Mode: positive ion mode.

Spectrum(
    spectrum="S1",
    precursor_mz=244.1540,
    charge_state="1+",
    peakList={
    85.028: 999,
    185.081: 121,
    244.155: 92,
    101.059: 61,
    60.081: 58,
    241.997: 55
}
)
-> acylcarnitine; CAR 5:1; C12H21NO4; [M+H]+. Double-bond position and branching are not determined. Retention 4.9 min.
Assigned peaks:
  60.081 C3H10N+
  85.028 C4H5O2+
  101.059 C5H9O2+
  185.081 C9H13O4+
  244.155 C12H22NO4+ (precursor)

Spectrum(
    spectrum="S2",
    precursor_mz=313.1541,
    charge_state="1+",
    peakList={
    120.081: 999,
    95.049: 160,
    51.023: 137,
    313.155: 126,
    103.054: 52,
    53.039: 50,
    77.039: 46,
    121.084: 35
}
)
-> Tentative: Phe-Phe (C18H20N2O3, [M+H]+), NC(Cc1ccccc1)C(=O)NC(Cc1ccccc1)C(=O)O, or a close isomer. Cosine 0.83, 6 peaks. Retention 6.4 min.
Assigned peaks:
  51.023 C4H3+
  53.039 C4H5+
  77.039 C6H5+
  95.049 C6H7O+
  103.054 C8H7+
  120.081 C8H10N+
  313.155 C18H21N2O3+ (precursor)

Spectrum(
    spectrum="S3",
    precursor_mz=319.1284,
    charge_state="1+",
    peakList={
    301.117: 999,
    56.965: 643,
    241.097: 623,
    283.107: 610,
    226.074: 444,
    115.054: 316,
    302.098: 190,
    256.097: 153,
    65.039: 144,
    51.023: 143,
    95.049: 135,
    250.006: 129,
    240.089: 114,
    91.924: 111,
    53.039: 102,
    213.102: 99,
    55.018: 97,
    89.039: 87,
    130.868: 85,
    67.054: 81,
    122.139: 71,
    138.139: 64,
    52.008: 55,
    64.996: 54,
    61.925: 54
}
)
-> Ion C16H19N2O5+, likely [M+H]+ of C16H18N2O5; structure open. (p = 0.94). Retention 6.4 min.
Assigned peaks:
  51.023 C4H3+
  53.039 C4H5+
  55.018 C3H3O+
  65.039 C5H5+
  67.054 C5H7+
  89.039 C7H5+
  95.049 C6H7O+
  115.054 C9H7+
  213.102 C13H13N2O+
  226.074 C13H10N2O2+•
  240.089 C14H12N2O2+•
  241.097 C14H13N2O2+
  256.097 C15H14NO3+
  283.107 C16H15N2O3+
  301.117 C16H17N2O4+
Possible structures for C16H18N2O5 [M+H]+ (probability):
  7% C=CC1=C(C)C(=O)NC1(O)C=C1NC(=O)C(CCC(=O)O)=C1C
  4% C=CC1=C(C)C(O)(C=C2NC(=O)C(CCC(=O)O)=C2C)NC1=O
  89% not listed

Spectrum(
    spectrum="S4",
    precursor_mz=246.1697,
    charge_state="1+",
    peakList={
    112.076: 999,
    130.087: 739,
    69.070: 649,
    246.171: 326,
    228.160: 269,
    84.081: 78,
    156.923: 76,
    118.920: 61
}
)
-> Ion formula C12H24NO4+; adduct and structure open. (p = 1.00). Retention 7.6 min.
Assigned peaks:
  69.070 C5H9+
  84.081 C5H10N+
  112.076 C6H10NO+
  130.087 C6H12NO2+
  228.160 C12H22NO3+
  246.171 C12H24NO4+ (precursor)

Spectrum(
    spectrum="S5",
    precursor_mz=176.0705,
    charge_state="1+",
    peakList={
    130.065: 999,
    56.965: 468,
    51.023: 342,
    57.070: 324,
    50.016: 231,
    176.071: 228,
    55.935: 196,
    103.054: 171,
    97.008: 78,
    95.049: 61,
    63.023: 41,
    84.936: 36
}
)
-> Ion C10H10NO2+, likely [M+H]+ of C10H9NO2; structure open. (p = 0.99). Retention 7.9 min.
Assigned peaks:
  50.016 C4H2+•
  51.023 C4H3+
  63.023 C5H3+
  95.049 C6H7O+
  103.054 C8H7+
  130.065 C9H8N+
  176.071 C10H10NO2+ (precursor)
Possible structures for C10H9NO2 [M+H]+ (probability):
  39% Indole-3-acetic acid, O=C(O)Cc1c[nH]c2ccccc12
  61% not listed

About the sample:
Source: Homo sapiens
Mass spectrometer: Q Exactive
Study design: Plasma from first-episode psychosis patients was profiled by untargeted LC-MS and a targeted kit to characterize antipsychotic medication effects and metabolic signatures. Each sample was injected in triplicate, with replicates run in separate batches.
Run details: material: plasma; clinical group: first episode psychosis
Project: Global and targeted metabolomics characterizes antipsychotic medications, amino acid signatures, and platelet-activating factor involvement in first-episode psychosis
